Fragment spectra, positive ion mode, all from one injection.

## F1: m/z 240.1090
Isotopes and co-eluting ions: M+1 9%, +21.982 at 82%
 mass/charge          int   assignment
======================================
    154.0724          119 C5H8N5O+ loss of C4H6O2
    165.0645          553  C6H7N5O+•
    166.0724          251 C6H8N5O+ loss of C3H6O2
    168.0880          604 C6H10N5O+ loss of C3H4O2
    178.0724           71 C7H8N5O+ loss of C2H6O2
    179.0801          176  C7H9N5O+•
    180.0880          189 C7H10N5O+ loss of C2H4O2
    195.0755           66
    196.0829          999 C7H10N5O2+ loss of C2H4O
    222.0985          327 C9H12N5O2+ loss of H2O
    240.1092          289 C9H14N5O3+ (precursor)
What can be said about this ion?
Level 2: Dihydrobiopterin | C9H13N5O3 | [M+H]+ | CC(O)C(O)C1=Nc2c([nH]c(N)nc2=O)NC1. Compound class: Organoheterocyclic compounds / Pteridines and derivatives. Retention time: 501 s. Collision energy 30.

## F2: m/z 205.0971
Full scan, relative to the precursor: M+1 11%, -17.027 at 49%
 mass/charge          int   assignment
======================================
    144.0809           89 C10H10N+ loss of CH3NO2
    146.0602          565 C9H8NO+ loss of C2H5NO
    159.0918           71 C10H11N2+ loss of CH2O2
    188.0708          999 C11H10NO2+ loss of NH3
Identity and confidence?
C11H12N2O2, seen as [M+H]+. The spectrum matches Tryptophan, NC(Cc1c[nH]c2ccccc12)C(=O)O (MSI level 2). Ambiguous: O=C(O)CNCc1c[nH]c2ccccc12 fits too. Retention time: 512 s. Collision energy 30.

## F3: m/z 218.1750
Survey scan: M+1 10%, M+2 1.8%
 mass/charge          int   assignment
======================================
    112.1124            8 C7H14N+ loss of C4H10O3
    130.1228           17 C7H16NO+ loss of C4H8O2
    174.1489            6 C9H20NO2+ loss of C2H4O
    218.1752          999 C11H24NO3+ (precursor)
What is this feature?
Ion formula C11H24NO3+; adduct and structure open. Retention time: 501 s. Collision energy 30.

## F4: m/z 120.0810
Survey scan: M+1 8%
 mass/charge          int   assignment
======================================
     91.0548           53 C7H7+ loss of CH3N
     93.0704          105 C7H9+ loss of HCN
    103.0547          464 C8H7+ loss of NH3
    118.0653           20
    120.0811          999 C8H10N+ (precursor)
Identity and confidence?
Ion formula C8H10N+; adduct and structure open. May be an in-source fragment. Retention time: 492 s. Collision energy 30.

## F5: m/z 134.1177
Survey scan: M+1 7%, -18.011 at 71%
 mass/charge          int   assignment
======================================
     86.0971          999 C5H12N+ loss of CH4O2
    116.1073           60 C6H14NO+ loss of H2O
    134.1177          407 C6H16NO2+ (precursor)
Which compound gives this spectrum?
Ion formula C6H16NO2+; adduct and structure open. Class: Organonitrogen compounds. Retention time: 514 s. Collision energy 30.

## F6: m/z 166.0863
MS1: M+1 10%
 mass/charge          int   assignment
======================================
    120.0811          999 C8H10N+ loss of CH2O2
    131.0492           42 C9H7O+ loss of H2O + NH3
    166.0863           64 C9H12NO2+ (precursor)
What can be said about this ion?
Level 2: Phenylalanine | C9H11NO2 | [M+H]+ | NC(Cc1ccccc1)C(=O)O. Belongs to Organic acids and derivatives / Carboxylic acids and derivatives. Retention time: 494 s. Collision energy 30.

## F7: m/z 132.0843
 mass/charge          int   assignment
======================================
     58.0659          108 C3H8N+ loss of C3H6S
     72.0814          196 C4H10N+ loss of C2H4S
     86.0970          221 C5H12N+ loss of CH2S
    104.0533          359 C4H10NS+ loss of C2H4
    132.0842          999 C6H14NS+ (precursor)
Best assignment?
Ion formula C6H14NS+; adduct and structure open. Retention time: 491 s. Collision energy 30.
Possible structures for C6H14NS [M]+ (probability): 3-ethyl-3-methyl-1,3-thiazolidin-3-ium, CC[N+]1(C)CCSC1, p=0.22; other, p=0.78

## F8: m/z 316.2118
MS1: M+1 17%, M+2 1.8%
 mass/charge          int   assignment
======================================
     60.0815           61    C3H10N+
     81.0705          185      C6H9+
     85.0290           53    C4H5O2+
     99.0810          999    C6H11O+
    109.1016           53     C8H13+
    173.1174           47 C9H17O3+ loss of C7H13NO2
    257.1384           83 C13H21O5+ loss of C3H9N
    316.2120          442 C16H30NO5+ (precursor)
Which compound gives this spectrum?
Ion formula C16H30NO5+; adduct and structure open. Retention time: 504 s. Collision energy 30.

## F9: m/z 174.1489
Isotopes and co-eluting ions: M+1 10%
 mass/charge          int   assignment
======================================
    129.1024            7
    130.1228           16 C7H16NO+ loss of C2H4O
    174.1490          999 C9H20NO2+ (precursor)
Identity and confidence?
Ion formula C9H20NO2+; adduct and structure open. Retention time: 522 s. Collision energy 30.

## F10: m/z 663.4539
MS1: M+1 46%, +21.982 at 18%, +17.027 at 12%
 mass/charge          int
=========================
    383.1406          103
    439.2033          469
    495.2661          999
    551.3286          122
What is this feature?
Unassigned. Retention time: 512 s. Collision energy 30.

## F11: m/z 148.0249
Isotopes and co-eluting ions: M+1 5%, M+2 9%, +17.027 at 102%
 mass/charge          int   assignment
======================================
     88.0222          293 C3H6NS+ loss of C2H4S
    148.0250          999 C5H10NS2+ (precursor)
Identity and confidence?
Ion formula C5H10NS2+; adduct and structure open. Retention time: 507 s. Collision energy 30.

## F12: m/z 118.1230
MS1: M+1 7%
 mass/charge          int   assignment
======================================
     72.0815          401 C4H10N+ loss of C2H6O
     74.0971          126 C4H12N+ loss of C2H4O
    100.1126          675 C6H14N+ loss of H2O
    118.1229          999 C6H16NO+ (precursor)
Best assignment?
[M+H]+ of C6H15NO: N,N-Diethylethanolamine, CCN(CC)CCO, or an isomer much like it. Retention time: 497 s. Collision energy 30.
Possible structures for C6H15NO [M+H]+ (probability): N,N-Diethylethanolamine, CCN(CC)CCO, p=0.48; other, p=0.52

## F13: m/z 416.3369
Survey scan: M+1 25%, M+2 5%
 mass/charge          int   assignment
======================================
     60.0815          124    C3H10N+
     85.0291          999    C4H5O2+
    119.0858           74     C9H11+
    120.0891           41
    144.1020           51  C7H14NO2+
    145.0496          143    C6H9O4+
    416.3371          461 C23H46NO5+ (precursor)
What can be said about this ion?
CAR 16:0;O, C23H45NO5, [M+H]+; acylcarnitine by its class-specific fragments. Retention time: 488 s. Collision energy 30.

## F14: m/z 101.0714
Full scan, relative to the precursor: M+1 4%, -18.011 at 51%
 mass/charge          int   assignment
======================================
     56.0502           87 C3H6N+ loss of CH3NO
     72.0450           15 C3H6NO+ loss of CH3N
     83.0610          166 C4H7N2+ loss of H2O
     84.0450          286 C4H6NO+ loss of NH3
    101.0715          999 C4H9N2O+ (precursor)
Which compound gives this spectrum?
Ion formula C4H9N2O+; adduct and structure open. Retention time: 515 s. Collision energy 30.

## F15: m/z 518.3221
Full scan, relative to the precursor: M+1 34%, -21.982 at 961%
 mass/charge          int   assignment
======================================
     86.0970          179    C5H12N+
    104.1075          993   C5H14NO+
    146.9818          313 C2H5NaO4P+
    184.0734          150
    313.2736          190
    459.2483          999 C21H41NaO7P+ loss of C3H9N
Annotation?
Lipid LPC 16:0 (C24H50NO7P, [M+Na]+), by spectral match. The spectrum gives chain length, not branching or attachment site. Compound class: lysophosphatidylcholine. Retention time: 487 s. Collision energy 30.

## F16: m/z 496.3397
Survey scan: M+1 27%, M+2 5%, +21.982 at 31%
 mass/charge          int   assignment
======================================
     86.0970           96    C5H12N+
    104.1074          652   C5H14NO+
    184.0734          999 C5H15NO4P+
    313.2734           43
    478.3288           54
Identity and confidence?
Fragments are those of a lysophosphatidylcholine. Mass fits LPC 16:0, C24H50NO7P, as [M+H]+. Retention time: 490 s. Collision energy 30.

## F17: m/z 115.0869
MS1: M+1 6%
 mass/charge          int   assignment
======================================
     56.0502          197 C3H6N+ loss of C2H5NO
     57.0342           25 C3H5O+ loss of C2H6N2
     70.0658           65 C4H8N+ loss of CH3NO
     74.0607          508 C3H8NO+ loss of C2H3N
     97.0765          316 C5H9N2+ loss of H2O
     98.0605          124 C5H8NO+ loss of NH3
    115.0869          999 C5H11N2O+ (precursor)
What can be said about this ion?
Ion formula C5H11N2O+; adduct and structure open. Retention time: 501 s. Collision energy 30.

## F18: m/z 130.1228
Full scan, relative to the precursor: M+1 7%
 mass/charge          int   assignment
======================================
     55.0549           15 C4H7+ loss of C3H9NO
     56.0502           29 C3H6N+ loss of C4H10O
     58.0658           13 C3H8N+ loss of C4H8O
     69.0706           57 C5H9+ loss of C2H7NO
     84.0813           35 C5H10N+ loss of C2H6O
     86.0970           44 C5H12N+ loss of C2H4O
    112.1124          334 C7H14N+ loss of H2O
    130.1228          999 C7H16NO+ (precursor)
Annotation?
Ion formula C7H16NO+; adduct and structure open. Class: Piperidines. Retention time: 499 s. Collision energy 30.

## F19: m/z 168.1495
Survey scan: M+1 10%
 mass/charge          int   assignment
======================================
    125.1076          912 C7H13N2+ loss of C2H5N
    151.1230          145 C9H15N2+ loss of NH3
    168.1497          999 C9H18N3+ (precursor)
What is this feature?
C9H18N3+; most likely C9H17N3 as [M+H]+. No structure assigned. Retention time: 515 s. Collision energy 30.

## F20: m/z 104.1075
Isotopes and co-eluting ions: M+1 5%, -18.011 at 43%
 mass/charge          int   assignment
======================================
     58.0658           52 C3H8N+ dimethyliminium
     60.0815          433 C3H10N+ protonated trimethylamine
    104.1075          999 C5H14NO+ (precursor)
What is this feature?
Best structure, with high confidence: Choline, C[N+](C)(C)CCO (C5H14NO, [M]+). Retention time: 487 s. Collision energy 30.
Possible structures for C5H14NO [M]+ (probability): Choline, C[N+](C)(C)CCO, p=0.93; other, p=0.07

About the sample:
Species: Mus musculus
Instrument: Thermo Q Exactive HF-X Orbitrap
Sample metadata: extract: acetonitrile/methanol/water 4/4/2; genotype: wild type; method: HILIC positive mode; treatment: fed (control); material: Liver; chromatography: HILIC; Merck ZIC-HILIC (2.1x100 mm, 3.5 μm)
Study: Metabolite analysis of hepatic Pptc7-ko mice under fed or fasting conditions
